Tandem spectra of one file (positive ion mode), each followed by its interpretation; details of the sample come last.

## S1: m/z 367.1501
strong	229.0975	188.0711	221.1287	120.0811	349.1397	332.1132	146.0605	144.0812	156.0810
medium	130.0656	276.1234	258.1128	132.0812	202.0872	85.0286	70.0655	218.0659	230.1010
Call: Ion C17H23N2O7+, likely [M+H]+ of C17H22N2O7; structure open. Eluted at 0.9 min.
Ranked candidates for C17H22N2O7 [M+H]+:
  1-beta-D-Glucopyranosyl-L-tryptophan, NC(Cc1cn(C2OC(CO)C(O)C(O)C2O)c2ccccc12)C(=O)O, p=0.09
  Tryptophan 2-C-mannoside, NC(Cc1c(C2OC(CO)C(O)C(O)C2O)[nH]c2ccccc12)C(=O)O, p=0.06
  none of these, p=0.85
Fragment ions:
  70.0655 = C4H8N+
  85.0286 = C4H5O2+
  120.0811 = C8H10N+
  130.0656 = C9H8N+
  132.0812 = C9H10N+
  144.0812 = C10H10N+
  146.0605 = C9H8NO+
  156.0810 = C11H10N+
  188.0711 = C11H10NO2+ loss of C6H13NO5
  202.0872 = C12H12NO2+ loss of C5H11NO5
  218.0659 = C8H12NO6+ loss of C9H11NO
  221.1287 = C12H17N2O2+ loss of C5H6O5
  229.0975 = C13H13N2O2+ loss of C4H10O5
  258.1128 = C15H16NO3+ loss of C2H7NO4
  276.1234 = C15H18NO4+ loss of C2H5NO3
  332.1132 = C17H18NO6+ loss of H2O + NH3
  349.1397 = C17H21N2O6+ loss of H2O

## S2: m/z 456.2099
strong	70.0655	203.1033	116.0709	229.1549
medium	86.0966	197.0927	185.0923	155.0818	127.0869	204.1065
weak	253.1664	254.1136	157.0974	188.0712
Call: Ion C19H30N5O8+, likely [M+H]+ of C19H29N5O8; structure open. Eluted at 1.0 min.
Ranked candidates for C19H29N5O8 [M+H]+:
  CC(=O)NCC(=O)N1CCCC1C(=O)NCC(=O)N1CCCC1C(=O)NC(CO)C(=O)O (in silico), p=0.13
  none of these, p=0.87
Fragment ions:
  70.0655 = C4H8N+
  86.0966 = C5H12N+
  116.0709 = C5H10NO2+
  127.0869 = C6H11N2O+
  155.0818 = C7H11N2O2+
  157.0974 = C7H13N2O2+
  185.0923 = C8H13N2O3+
  188.0712 = C11H10NO2+
  197.0927 = C9H13N2O3+
  203.1033 = C8H15N2O4+
  229.1549 = C11H21N2O3+
  253.1664 = C12H21N4O2+
  254.1136 = C11H16N3O4+

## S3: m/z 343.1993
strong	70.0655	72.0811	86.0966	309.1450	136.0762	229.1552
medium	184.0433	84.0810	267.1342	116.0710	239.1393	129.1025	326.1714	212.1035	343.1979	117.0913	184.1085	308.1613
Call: Ion C15H27N4O5+, likely [M+H]+ of C15H26N4O5; structure open. Eluted at 1.0 min.
Fragment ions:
  70.0655 = C4H8N+
  72.0811 = C4H10N+
  84.0810 = C5H10N+
  86.0966 = C5H12N+
  116.0710 = C5H10NO2+
  117.0913 = C6H13O2+
  129.1025 = C6H13N2O+
  136.0762 = C8H10NO+
  184.1085 = C8H14N3O2+ loss of C7H13NO3
  212.1035 = C9H14N3O3+ loss of C6H13NO2
  229.1552 = C11H21N2O3+ loss of C4H6N2O2
  239.1393 = C12H19N2O3+ loss of C3H8N2O2
  267.1342 = C13H19N2O4+ loss of C2H8N2O
  308.1613 = C15H22N3O4+ loss of H2O + NH3
  326.1714 = C15H24N3O5+ loss of NH3
  343.1979 = C15H27N4O5+ (precursor)

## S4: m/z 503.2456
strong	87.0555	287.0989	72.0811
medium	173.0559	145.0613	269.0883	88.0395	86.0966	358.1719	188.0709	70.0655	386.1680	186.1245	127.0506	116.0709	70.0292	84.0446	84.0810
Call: Ion C20H35N6O9+, likely [M+H]+ of C20H34N6O9; structure open. Eluted at 1.0 min.
Fragment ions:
  70.0292 = C3H4NO+
  70.0655 = C4H8N+
  72.0811 = C4H10N+
  84.0446 = C4H6NO+
  84.0810 = C5H10N+
  86.0966 = C5H12N+
  87.0555 = C3H7N2O+
  88.0395 = C3H6NO2+
  116.0709 = C5H10NO2+
  127.0506 = C5H7N2O2+
  145.0613 = C5H9N2O3+
  173.0559 = C6H9N2O4+
  186.1245 = C8H16N3O2+
  188.0709 = C11H10NO2+
  269.0883 = C10H13N4O5+
  287.0989 = C10H15N4O6+
  358.1719 = C14H24N5O6+ loss of C6H11NO3
  386.1680 = C15H24N5O7+ loss of C5H11NO2

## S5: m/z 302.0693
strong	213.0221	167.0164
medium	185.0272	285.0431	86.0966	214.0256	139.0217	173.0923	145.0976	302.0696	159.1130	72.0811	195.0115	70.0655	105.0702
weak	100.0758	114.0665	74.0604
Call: Composition C12H16NO6S+; not identified further. Class: Carboxylic acids and derivatives. Eluted at 1.0 min.
Ranked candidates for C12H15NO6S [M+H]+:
  NC(CSc1cc(CCC(=O)O)cc(O)c1O)C(=O)O (in silico), p=0.12
  none of these, p=0.88
Fragment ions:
  70.0655 = C4H8N+
  72.0811 = C4H10N+
  74.0604 = C3H8NO+
  86.0966 = C5H12N+
  100.0758 = C5H10NO+
  105.0702 = C8H9+ loss of C4H7NO6S
  139.0217 = C7H7OS+ loss of C5H9NO5
  167.0164 = C8H7O2S+ loss of C4H9NO4
  185.0272 = C8H9O3S+ loss of C4H7NO3
  195.0115 = C9H7O3S+ loss of C3H9NO3
  213.0221 = C9H9O4S+ loss of C3H7NO2
  285.0431 = C12H13O6S+ loss of NH3
  302.0696 = C12H16NO6S+ (precursor)

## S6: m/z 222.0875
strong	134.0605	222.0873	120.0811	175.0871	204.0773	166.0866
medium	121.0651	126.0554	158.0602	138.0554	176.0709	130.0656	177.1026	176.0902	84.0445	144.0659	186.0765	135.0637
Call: Ion C10H12N3O3+, likely [M+H]+ of C10H11N3O3; structure open. Eluted at 1.0 min.
Fragment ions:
  84.0445 = C4H6NO+ loss of C6H6N2O2
  120.0811 = C8H10N+ loss of C2H2N2O3
  121.0651 = C8H9O+ loss of C2H3N3O2
  126.0554 = C6H8NO2+ loss of C4H4N2O
  130.0656 = C9H8N+ loss of CH4N2O3
  134.0605 = C8H8NO+ loss of C2H4N2O2
  138.0554 = C7H8NO2+ loss of C3H4N2O
  144.0659 = C6H10NO3+ loss of C4H2N2
  166.0866 = C9H12NO2+ loss of CN2O
  204.0773 = C10H10N3O2+ loss of H2O
  222.0873 = C10H12N3O3+ (precursor)

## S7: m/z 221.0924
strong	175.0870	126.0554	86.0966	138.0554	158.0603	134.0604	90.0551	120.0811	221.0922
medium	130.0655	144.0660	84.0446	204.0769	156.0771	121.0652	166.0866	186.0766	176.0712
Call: Composition C11H13N2O3+; not identified further. Eluted at 1.1 min.
Fragment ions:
  84.0446 = C4H6NO+ loss of C7H7NO2
  90.0551 = C3H8NO2+ loss of C8H5NO
  120.0811 = C8H10N+ loss of C3H3NO3
  121.0652 = C8H9O+ loss of C3H4N2O2
  126.0554 = C6H8NO2+ loss of C5H5NO
  130.0655 = C9H8N+ loss of C2H5NO3
  134.0604 = C8H8NO+ loss of C3H5NO2
  138.0554 = C7H8NO2+ loss of C4H5NO
  144.0660 = C6H10NO3+ loss of C5H3N
  158.0603 = C10H8NO+ loss of CH5NO2
  166.0866 = C9H12NO2+ loss of C2HNO
  175.0870 = C10H11N2O+ loss of CH2O2
  176.0712 = C10H10NO2+ loss of CH3NO
  221.0922 = C11H13N2O3+ (precursor)

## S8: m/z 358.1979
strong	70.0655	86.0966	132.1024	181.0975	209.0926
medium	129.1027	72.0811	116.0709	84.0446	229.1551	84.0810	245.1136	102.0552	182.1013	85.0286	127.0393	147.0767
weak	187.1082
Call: Ion C16H28N3O6+, likely [M+H]+ of C16H27N3O6; structure open. Eluted at 1.1 min.
Ranked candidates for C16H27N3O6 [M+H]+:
  Glu-Pro-Ile, CCC(C)C(NC(=O)C1CCCN1C(=O)C(N)CCC(=O)O)C(=O)O, p=0.15
  Glu-Pro-Leu, CC(C)CC(NC(=O)C1CCCN1C(=O)C(N)CCC(=O)O)C(=O)O, p=0.08
  Glu-Ile-Pro, CCC(C)C(NC(=O)C(N)CCC(=O)O)C(=O)N1CCCC1C(=O)O, p=0.06
  none of these, p=0.71
Fragment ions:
  70.0655 = C4H8N+
  72.0811 = C4H10N+
  84.0446 = C4H6NO+
  84.0810 = C5H10N+
  85.0286 = C4H5O2+
  86.0966 = C5H12N+
  102.0552 = C4H8NO2+
  116.0709 = C5H10NO2+
  127.0393 = C6H7O3+
  129.1027 = C6H13N2O+
  132.1024 = C6H14NO2+
  147.0767 = C5H11N2O3+
  181.0975 = C9H13N2O2+ loss of C7H15NO4
  187.1082 = C8H15N2O3+ loss of C8H13NO3
  209.0926 = C10H13N2O3+ loss of C6H15NO3
  229.1551 = C11H21N2O3+ loss of C5H7NO3
  245.1136 = C10H17N2O5+ loss of C6H11NO

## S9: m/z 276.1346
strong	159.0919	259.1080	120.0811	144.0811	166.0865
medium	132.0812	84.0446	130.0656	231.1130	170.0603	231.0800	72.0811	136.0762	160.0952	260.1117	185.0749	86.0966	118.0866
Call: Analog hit: Trp-Phe | NC(Cc1c[nH]c2ccccc12)C(=O)NC(Cc1ccccc1)C(=O)O | [M+H]+ | delta -76.0313 | -C6H4. Likely C14H17N3O3, observed as [M+H]+. The link is tentative. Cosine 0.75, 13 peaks. Eluted at 1.2 min.
Fragment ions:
  84.0446 = C4H6NO+ loss of C10H12N2O2
  120.0811 = C8H10N+ loss of C6H8N2O3
  130.0656 = C9H8N+ loss of C5H10N2O3
  132.0812 = C9H10N+ loss of C5H8N2O3
  144.0811 = C10H10N+ loss of C4H8N2O3
  159.0919 = C10H11N2+ loss of C4H7NO3
  166.0865 = C9H12NO2+ loss of C5H6N2O
  170.0603 = C11H8NO+ loss of C3H10N2O2
  231.1130 = C13H15N2O2+ loss of CH3NO
  259.1080 = C14H15N2O3+ loss of NH3

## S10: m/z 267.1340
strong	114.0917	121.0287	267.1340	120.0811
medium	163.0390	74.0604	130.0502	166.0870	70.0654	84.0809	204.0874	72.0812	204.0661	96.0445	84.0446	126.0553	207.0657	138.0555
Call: Ion C13H19N2O4+, likely [M+H]+ of C13H18N2O4; structure open. Eluted at 1.2 min.
Fragment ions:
  70.0654 = C4H8N+ loss of C9H11NO4
  72.0812 = C4H10N+ loss of C9H9NO4
  74.0604 = C3H8NO+ loss of C10H11NO3
  84.0446 = C4H6NO+ loss of C9H13NO3
  84.0809 = C5H10N+ loss of C8H9NO4
  96.0445 = C5H6NO+ loss of C8H13NO3
  114.0917 = C6H12NO+ loss of C7H7NO3
  120.0811 = C8H10N+ loss of C5H9NO4
  121.0287 = C7H5O2+ loss of C6H14N2O2
  126.0553 = C6H8NO2+ loss of C7H11NO2
  130.0502 = C5H8NO3+ loss of C8H11NO
  138.0555 = C7H8NO2+ loss of C6H11NO2
  163.0390 = C9H7O3+ loss of C4H12N2O
  166.0870 = C9H12NO2+ loss of C4H7NO2
  204.0661 = C11H10NO3+ loss of C2H9NO
  207.0657 = C11H11O4+ loss of C2H8N2
  267.1340 = C13H19N2O4+ (precursor)

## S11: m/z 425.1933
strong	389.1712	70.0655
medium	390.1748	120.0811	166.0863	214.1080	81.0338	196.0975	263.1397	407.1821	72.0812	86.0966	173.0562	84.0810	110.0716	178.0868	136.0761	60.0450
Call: Ion C20H29N2O8+, likely [M+H]+ of C20H28N2O8; structure open. Class: Carboxylic acids and derivatives. Eluted at 1.2 min.
Ranked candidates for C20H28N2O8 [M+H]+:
  O=C(O)C(Cc1ccccc1)NC(=O)C1CCCN1CC(=O)C(O)C(O)C(O)CO (in silico), p=0.10
  O=C(O)C(Cc1ccccc1)NC(=O)C1CCCN1CC1(O)OC(CO)C(O)C1O (in silico), p=0.09
  none of these, p=0.81
Fragment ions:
  60.0450 = C2H6NO+
  70.0655 = C4H8N+
  72.0812 = C4H10N+
  81.0338 = C5H5O+
  84.0810 = C5H10N+
  86.0966 = C5H12N+
  120.0811 = C8H10N+
  136.0761 = C8H10NO+
  166.0863 = C9H12NO2+
  173.0562 = C6H9N2O4+
  178.0868 = C10H12NO2+
  196.0975 = C10H14NO3+
  214.1080 = C10H16NO4+
  263.1397 = C14H19N2O3+ loss of C6H10O5
  389.1712 = C20H25N2O6+ loss of 2 H2O
  407.1821 = C20H27N2O7+ loss of H2O

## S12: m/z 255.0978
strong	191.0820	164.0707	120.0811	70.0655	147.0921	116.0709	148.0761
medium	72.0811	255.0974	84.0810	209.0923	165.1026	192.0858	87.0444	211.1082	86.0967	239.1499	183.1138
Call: Composition C11H15N2O5+; not identified further. Class: Carboxylic acids and derivatives. Eluted at 1.2 min.
Fragment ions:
  70.0655 = C4H8N+ loss of C7H7NO5
  72.0811 = C4H10N+ loss of C7H5NO5
  84.0810 = C5H10N+ loss of C6H5NO5
  86.0967 = C5H12N+ loss of C6H3NO5
  87.0444 = C4H7O2+ loss of C7H8N2O3
  116.0709 = C5H10NO2+ loss of C6H5NO3
  120.0811 = C8H10N+ loss of C3H5NO5
  147.0921 = C9H11N2+ loss of C2H4O5
  148.0761 = C9H10NO+ loss of C2H5NO4
  164.0707 = C9H10NO2+ loss of C2H5NO3
  165.1026 = C9H13N2O+ loss of C2H2O4
  183.1138 = C9H15N2O2+ loss of C2O3
  191.0820 = C10H11N2O2+ loss of CH2O2 + H2O
  209.0923 = C10H13N2O3+ loss of CH2O2
  211.1082 = C10H15N2O3+ loss of CO2
  255.0974 = C11H15N2O5+ (precursor)

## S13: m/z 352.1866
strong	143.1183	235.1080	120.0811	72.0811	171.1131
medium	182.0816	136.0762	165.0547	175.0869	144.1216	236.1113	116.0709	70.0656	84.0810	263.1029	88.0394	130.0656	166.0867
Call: Ion C17H26N3O5+, likely [M+H]+ of C17H25N3O5; structure open. Eluted at 1.3 min.
Ranked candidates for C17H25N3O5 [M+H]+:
  Val-Ala-Tyr, CC(NC(=O)C(N)C(C)C)C(=O)NC(Cc1ccc(O)cc1)C(=O)O, p=0.16
  none of these, p=0.84
Fragment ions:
  70.0656 = C4H8N+
  72.0811 = C4H10N+
  84.0810 = C5H10N+
  88.0394 = C3H6NO2+
  116.0709 = C5H10NO2+
  120.0811 = C8H10N+
  130.0656 = C9H8N+
  136.0762 = C8H10NO+
  143.1183 = C7H15N2O+
  165.0547 = C9H9O3+ loss of C8H17N3O2
  166.0867 = C9H12NO2+ loss of C8H14N2O3
  171.1131 = C8H15N2O2+ loss of C9H11NO3
  175.0869 = C10H11N2O+ loss of C7H15NO4
  182.0816 = C9H12NO3+ loss of C8H14N2O2
  235.1080 = C12H15N2O3+ loss of C5H11NO2
  263.1029 = C13H15N2O4+ loss of C4H11NO

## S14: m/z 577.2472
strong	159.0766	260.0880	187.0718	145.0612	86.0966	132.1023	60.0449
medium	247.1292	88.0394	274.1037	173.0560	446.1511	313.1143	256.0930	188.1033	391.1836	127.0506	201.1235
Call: Ion C22H37N6O12+, likely [M+H]+ of C22H36N6O12; structure open. Eluted at 1.3 min.
Fragment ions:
  60.0449 = C2H6NO+
  86.0966 = C5H12N+
  88.0394 = C3H6NO2+
  127.0506 = C5H7N2O2+
  132.1023 = C6H14NO2+
  145.0612 = C5H9N2O3+
  159.0766 = C6H11N2O3+
  173.0560 = C6H9N2O4+
  187.0718 = C7H11N2O4+
  188.1033 = C7H14N3O3+
  201.1235 = C9H17N2O3+
  247.1292 = C10H19N2O5+
  256.0930 = C10H14N3O5+
  260.0880 = C9H14N3O6+
  274.1037 = C10H16N3O6+
  391.1836 = C15H27N4O8+ loss of C7H10N2O4

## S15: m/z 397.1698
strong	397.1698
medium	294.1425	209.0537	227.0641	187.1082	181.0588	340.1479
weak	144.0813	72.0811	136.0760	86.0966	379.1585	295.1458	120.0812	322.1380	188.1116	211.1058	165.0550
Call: Ion C15H26N4NaO7+, likely [M+Na]+ of C15H26N4O7; structure open. Eluted at 1.3 min.
Fragment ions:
  72.0811 = C4H10N+
  86.0966 = C5H12N+
  120.0812 = C8H10N+
  136.0760 = C8H10NO+
  144.0813 = C10H10N+
  165.0550 = C9H9O3+
  181.0588 = C6H10N2NaO3+
  187.1082 = C8H15N2O3+
  209.0537 = C7H10N2NaO4+ loss of C8H16N2O3
  211.1058 = C8H16N2NaO3+ loss of C7H10N2O4
  227.0641 = C7H12N2NaO5+ loss of C8H14N2O2
  294.1425 = C12H21N3NaO4+ loss of C3H5NO3
  322.1380 = C13H21N3NaO5+ loss of C2H5NO2
  340.1479 = C13H23N3NaO6+ loss of C2H3NO
  379.1585 = C15H24N4NaO6+ loss of H2O
  397.1698 = C15H26N4NaO7+ (precursor)

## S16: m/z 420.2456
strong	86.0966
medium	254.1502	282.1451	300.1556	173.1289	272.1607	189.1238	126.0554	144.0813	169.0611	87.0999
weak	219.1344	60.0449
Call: Ion C17H34N5O7+, likely [M+NH4]+ of C17H30N4O7; structure open. Eluted at 1.3 min.
Fragment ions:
  60.0449 = C2H6NO+
  86.0966 = C5H12N+
  126.0554 = C6H8NO2+
  144.0813 = C10H10N+
  169.0611 = C7H9N2O3+
  173.1289 = C8H17N2O2+
  189.1238 = C8H17N2O3+
  219.1344 = C9H19N2O4+
  254.1502 = C12H20N3O3+ loss of C5H14N2O4
  272.1607 = C12H22N3O4+ loss of C5H12N2O3
  300.1556 = C13H22N3O5+ loss of C4H12N2O2

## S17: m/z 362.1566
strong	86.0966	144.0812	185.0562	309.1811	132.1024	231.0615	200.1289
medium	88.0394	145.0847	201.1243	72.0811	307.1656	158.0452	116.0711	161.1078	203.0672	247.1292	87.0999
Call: Ion C14H24N3O8+, likely [M+H]+ of C14H23N3O8; structure open. Eluted at 1.4 min.
Ranked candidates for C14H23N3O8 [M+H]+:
  Asp-Asp-Ile, CCC(C)C(NC(=O)C(CC(=O)O)NC(=O)C(N)CC(=O)O)C(=O)O, p=0.11
  Asp-Asp-Leu, CC(C)CC(NC(=O)C(CC(=O)O)NC(=O)C(N)CC(=O)O)C(=O)O, p=0.10
  none of these, p=0.79
Fragment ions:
  72.0811 = C4H10N+
  86.0966 = C5H12N+
  88.0394 = C3H6NO2+
  116.0711 = C5H10NO2+
  132.1024 = C6H14NO2+
  144.0812 = C10H10N+
  158.0452 = C6H8NO4+
  161.1078 = C10H13N2+
  185.0562 = C7H9N2O4+ loss of C7H15NO4
  200.1289 = C10H18NO3+ loss of C4H6N2O5
  201.1243 = C9H17N2O3+ loss of C5H7NO5
  203.0672 = C7H11N2O5+ loss of C7H13NO3
  231.0615 = C8H11N2O6+ loss of C6H13NO2
  247.1292 = C10H19N2O5+ loss of C4H5NO3

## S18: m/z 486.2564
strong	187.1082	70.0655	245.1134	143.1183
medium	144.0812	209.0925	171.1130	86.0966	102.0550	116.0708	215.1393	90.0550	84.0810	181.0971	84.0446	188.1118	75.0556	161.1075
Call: Ion C21H36N5O8+, likely [M+H]+ of C21H35N5O8; structure open. Eluted at 1.5 min.
Fragment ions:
  70.0655 = C4H8N+
  75.0556 = C2H7N2O+
  84.0446 = C4H6NO+
  84.0810 = C5H10N+
  86.0966 = C5H12N+
  90.0550 = C3H8NO2+
  102.0550 = C4H8NO2+
  116.0708 = C5H10NO2+
  143.1183 = C7H15N2O+
  144.0812 = C10H10N+
  161.1075 = C10H13N2+
  171.1130 = C8H15N2O2+
  181.0971 = C9H13N2O2+
  187.1082 = C8H15N2O3+
  209.0925 = C10H13N2O3+
  215.1393 = C10H19N2O3+
  245.1134 = C10H17N2O5+

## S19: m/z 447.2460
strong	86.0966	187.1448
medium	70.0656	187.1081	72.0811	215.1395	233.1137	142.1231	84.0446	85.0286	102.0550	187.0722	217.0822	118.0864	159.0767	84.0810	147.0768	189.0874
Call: Ion C19H35N4O8+, likely [M+H]+ of C19H34N4O8; structure open. Eluted at 1.5 min.
Fragment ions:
  70.0656 = C4H8N+
  72.0811 = C4H10N+
  84.0446 = C4H6NO+
  84.0810 = C5H10N+
  85.0286 = C4H5O2+
  86.0966 = C5H12N+
  102.0550 = C4H8NO2+
  118.0864 = C5H12NO2+
  142.1231 = C8H16NO+
  147.0768 = C5H11N2O3+
  159.0767 = C6H11N2O3+
  187.0722 = C7H11N2O4+
  187.1081 = C8H15N2O3+
  187.1448 = C9H19N2O2+
  189.0874 = C7H13N2O4+
  215.1395 = C10H19N2O3+
  217.0822 = C8H13N2O5+
  233.1137 = C9H17N2O5+

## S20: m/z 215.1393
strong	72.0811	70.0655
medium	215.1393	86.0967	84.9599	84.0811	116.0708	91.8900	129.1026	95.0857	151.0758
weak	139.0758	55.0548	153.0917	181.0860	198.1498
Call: Ion C10H19N2O3+, likely [M+H]+ of C10H18N2O3; structure open. Eluted at 1.5 min.
Fragment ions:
  55.0548 = C4H7+ loss of C6H12N2O3
  70.0655 = C4H8N+ loss of C6H11NO3
  72.0811 = C4H10N+ loss of C6H9NO3
  84.0811 = C5H10N+ loss of C5H9NO3
  86.0967 = C5H12N+ loss of C5H7NO3
  95.0857 = C7H11+ loss of C3H8N2O3
  116.0708 = C5H10NO2+ loss of C5H9NO
  129.1026 = C6H13N2O+ loss of C4H6O2
  139.0758 = C8H11O2+ loss of C2H8N2O
  151.0758 = C9H11O2+ loss of CH8N2O
  153.0917 = C9H13O2+ loss of CH6N2O
  215.1393 = C10H19N2O3+ (precursor)

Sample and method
Species: Homo sapiens
MS platform: Q Exactive
Study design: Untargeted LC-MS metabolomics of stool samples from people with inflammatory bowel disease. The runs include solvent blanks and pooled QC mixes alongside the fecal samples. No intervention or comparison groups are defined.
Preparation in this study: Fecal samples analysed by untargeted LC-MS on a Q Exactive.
Material: feces
Clinical group: inflammatory bowel disease
Study: IBD Stool Samples Metabolomics
Keywords: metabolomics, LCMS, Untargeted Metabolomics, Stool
